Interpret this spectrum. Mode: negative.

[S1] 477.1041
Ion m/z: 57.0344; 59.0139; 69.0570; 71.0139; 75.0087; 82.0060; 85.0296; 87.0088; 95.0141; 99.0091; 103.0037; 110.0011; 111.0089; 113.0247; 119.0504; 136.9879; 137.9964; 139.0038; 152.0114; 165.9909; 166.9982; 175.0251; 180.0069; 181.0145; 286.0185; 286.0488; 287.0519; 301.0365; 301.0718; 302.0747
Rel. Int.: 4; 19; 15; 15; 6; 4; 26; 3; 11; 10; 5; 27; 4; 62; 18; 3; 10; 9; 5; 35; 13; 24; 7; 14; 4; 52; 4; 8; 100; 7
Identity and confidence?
The ion is C22H21O12-. Confidence 1.00. Energy setting: 27.5.
Assigned peaks: 59.0139 = C2H3O2-; 71.0139 = C3H3O2-; 75.0087 = C2H3O3-; 85.0296 = C4H5O2-; 95.0141 = C5H3O2-; 99.0091 = C4H3O3-; 103.0037 = C3H3O4-; 111.0089 = C5H3O3-; 113.0247 = C5H5O3-; 119.0504 = C8H7O-; 175.0251 = C6H7O6-; 181.0145 = C8H5O5-; 286.0488 = C15H10O6-•; 301.0365 = C15H9O7-; 301.0718 = C16H13O6-

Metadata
Species named by the depositors: Scutellaria barbata
Instrument: Q Exactive
Data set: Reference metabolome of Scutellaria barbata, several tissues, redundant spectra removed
